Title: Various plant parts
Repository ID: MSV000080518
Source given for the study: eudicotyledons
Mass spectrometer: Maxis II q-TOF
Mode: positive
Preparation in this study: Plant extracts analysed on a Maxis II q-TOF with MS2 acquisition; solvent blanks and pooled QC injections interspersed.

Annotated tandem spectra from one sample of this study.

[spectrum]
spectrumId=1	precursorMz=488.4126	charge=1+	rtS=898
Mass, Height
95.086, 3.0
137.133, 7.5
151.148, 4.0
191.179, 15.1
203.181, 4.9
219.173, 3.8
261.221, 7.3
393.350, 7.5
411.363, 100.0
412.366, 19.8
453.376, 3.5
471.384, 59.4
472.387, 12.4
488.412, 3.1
C31H54NO3+; most likely C31H50O3 as [M+NH4]+. No structure assigned. Estimated probability 0.98.

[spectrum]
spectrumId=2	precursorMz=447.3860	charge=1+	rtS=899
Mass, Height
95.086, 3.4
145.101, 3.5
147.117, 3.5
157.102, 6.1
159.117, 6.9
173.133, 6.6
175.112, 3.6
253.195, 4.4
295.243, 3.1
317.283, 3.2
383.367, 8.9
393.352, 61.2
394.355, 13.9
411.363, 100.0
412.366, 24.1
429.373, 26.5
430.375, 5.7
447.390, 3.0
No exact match. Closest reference: cholestan-6-oxo-3,5-diol (LMST01010126), CC(C)CCCC(C)C1CCC2C3CC(=O)C4(O)CC(O)CCC4(C)C3CCC12C ([M+H]+ 419.3520), shifted by +28.0313 (+C2H4). (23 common, 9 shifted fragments) So [M+H]+ of C29H50O3. Treat the relationship as a lead only.

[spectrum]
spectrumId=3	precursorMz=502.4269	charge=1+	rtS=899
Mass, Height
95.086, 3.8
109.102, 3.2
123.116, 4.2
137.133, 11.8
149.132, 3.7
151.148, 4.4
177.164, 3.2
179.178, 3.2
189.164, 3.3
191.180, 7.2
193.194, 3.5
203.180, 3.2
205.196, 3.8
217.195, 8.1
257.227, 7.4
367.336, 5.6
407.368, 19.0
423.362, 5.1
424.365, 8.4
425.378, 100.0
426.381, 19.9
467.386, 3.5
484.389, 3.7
C32H56NO3+; most likely C32H52O3 as [M+NH4]+. No structure assigned. Class: Prenol lipids. Estimated probability 0.95.

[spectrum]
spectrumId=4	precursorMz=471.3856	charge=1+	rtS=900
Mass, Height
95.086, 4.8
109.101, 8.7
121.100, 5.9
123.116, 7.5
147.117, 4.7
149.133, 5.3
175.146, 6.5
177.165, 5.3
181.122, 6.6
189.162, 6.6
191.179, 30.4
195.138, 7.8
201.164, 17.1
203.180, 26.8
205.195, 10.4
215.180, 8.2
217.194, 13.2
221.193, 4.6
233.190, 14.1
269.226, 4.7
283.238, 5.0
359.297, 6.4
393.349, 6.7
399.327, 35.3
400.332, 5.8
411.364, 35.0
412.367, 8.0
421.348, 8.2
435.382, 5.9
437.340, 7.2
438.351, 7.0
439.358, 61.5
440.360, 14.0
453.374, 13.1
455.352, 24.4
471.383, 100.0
Composition C31H51O3+; not identified further. Class: Prenol lipids. Estimated probability 0.99.

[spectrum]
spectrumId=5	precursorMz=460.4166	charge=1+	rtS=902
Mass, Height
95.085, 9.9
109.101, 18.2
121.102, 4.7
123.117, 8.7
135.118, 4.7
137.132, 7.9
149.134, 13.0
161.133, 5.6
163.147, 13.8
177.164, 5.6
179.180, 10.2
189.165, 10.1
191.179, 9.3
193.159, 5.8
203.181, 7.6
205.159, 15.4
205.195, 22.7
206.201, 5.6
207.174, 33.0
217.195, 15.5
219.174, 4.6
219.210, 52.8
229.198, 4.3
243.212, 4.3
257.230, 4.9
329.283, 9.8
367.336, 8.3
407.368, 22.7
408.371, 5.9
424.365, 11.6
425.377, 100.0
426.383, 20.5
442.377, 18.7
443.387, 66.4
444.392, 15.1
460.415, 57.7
Composition C30H54NO2+; not identified further. Estimated probability 1.00.

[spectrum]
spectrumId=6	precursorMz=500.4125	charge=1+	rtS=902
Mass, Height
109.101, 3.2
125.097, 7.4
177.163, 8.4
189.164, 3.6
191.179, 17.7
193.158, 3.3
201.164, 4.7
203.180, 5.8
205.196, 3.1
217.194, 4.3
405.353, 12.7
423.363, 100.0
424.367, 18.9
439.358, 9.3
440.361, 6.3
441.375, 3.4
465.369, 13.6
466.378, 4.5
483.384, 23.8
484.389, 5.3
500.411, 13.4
C32H54NO3+; most likely C32H50O3 as [M+NH4]+. No structure assigned. Estimated probability 0.85.

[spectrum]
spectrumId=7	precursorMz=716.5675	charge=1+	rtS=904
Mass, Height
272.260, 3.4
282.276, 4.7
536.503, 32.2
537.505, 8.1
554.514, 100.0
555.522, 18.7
[M+H-H2O]+ of HexCer 34:0;O4, C40H79NO10. Estimated probability 0.96.

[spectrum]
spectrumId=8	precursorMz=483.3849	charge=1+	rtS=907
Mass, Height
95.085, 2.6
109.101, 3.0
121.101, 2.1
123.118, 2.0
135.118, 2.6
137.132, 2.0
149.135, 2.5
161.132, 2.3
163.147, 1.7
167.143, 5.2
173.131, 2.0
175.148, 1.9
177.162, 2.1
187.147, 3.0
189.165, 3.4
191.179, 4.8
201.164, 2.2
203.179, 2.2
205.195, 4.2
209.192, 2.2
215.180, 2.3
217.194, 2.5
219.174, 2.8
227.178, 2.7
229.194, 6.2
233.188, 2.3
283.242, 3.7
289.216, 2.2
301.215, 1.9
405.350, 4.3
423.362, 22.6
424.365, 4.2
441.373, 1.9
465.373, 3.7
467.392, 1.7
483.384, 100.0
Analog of methyl betulonate (C=C(C)C1CCC2(C(=O)OC)CCC3(C)C(CCC4C5(C)CCC(=O)C(C)(C)C5CCC43C)C12); mass difference +14.0157, +CH2. (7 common, 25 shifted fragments) Formula C32H50O3, [M+H]+. The link is tentative.

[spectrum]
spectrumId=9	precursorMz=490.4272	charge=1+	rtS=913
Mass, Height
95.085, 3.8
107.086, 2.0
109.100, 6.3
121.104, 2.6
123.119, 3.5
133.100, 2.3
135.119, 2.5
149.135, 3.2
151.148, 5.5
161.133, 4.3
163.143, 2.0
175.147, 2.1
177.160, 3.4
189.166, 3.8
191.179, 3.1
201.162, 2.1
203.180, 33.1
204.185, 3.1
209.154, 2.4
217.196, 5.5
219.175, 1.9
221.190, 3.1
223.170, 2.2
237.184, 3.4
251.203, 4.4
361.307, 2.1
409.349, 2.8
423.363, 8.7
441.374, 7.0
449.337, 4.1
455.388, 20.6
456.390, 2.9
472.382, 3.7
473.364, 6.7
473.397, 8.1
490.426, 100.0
Composition C31H56NO3+; not identified further. Estimated probability 0.99.

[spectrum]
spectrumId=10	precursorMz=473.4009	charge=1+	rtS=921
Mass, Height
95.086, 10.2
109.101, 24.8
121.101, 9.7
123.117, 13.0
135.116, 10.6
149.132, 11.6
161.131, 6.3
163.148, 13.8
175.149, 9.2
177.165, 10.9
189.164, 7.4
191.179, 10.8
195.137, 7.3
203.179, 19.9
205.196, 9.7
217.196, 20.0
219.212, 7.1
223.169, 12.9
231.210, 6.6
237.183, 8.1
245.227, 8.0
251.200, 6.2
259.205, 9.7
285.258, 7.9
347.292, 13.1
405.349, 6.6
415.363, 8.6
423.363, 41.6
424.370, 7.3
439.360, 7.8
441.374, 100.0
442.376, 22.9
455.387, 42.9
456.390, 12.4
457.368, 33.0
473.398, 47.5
C31H53O3+; most likely C31H52O3 as [M+H]+. No structure assigned. Class: Prenol lipids. Estimated probability 0.84.

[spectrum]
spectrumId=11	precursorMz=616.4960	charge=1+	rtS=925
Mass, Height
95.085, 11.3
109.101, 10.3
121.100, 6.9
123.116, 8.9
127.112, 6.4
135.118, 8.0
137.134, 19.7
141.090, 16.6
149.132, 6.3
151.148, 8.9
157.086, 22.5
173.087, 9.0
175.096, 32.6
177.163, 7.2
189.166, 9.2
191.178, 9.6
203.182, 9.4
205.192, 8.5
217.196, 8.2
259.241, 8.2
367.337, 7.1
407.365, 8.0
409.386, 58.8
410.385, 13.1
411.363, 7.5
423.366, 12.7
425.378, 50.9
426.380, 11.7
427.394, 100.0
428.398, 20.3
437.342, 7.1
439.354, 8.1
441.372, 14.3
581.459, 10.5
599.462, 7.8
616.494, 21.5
Composition C38H66NO5+; not identified further. Estimated probability 0.90.

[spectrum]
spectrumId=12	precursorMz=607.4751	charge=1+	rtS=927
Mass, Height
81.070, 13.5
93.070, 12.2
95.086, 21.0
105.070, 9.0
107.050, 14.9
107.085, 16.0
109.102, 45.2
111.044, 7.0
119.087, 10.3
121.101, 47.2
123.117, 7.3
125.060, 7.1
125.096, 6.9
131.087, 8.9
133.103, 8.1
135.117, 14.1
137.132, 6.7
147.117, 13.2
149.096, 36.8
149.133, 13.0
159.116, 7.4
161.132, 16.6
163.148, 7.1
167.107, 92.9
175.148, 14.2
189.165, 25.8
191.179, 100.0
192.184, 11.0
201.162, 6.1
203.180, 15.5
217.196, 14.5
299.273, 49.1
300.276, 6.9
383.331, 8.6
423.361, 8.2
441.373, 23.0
Composition C40H63O4+; not identified further. Class: Prenol lipids. Estimated probability 1.00.
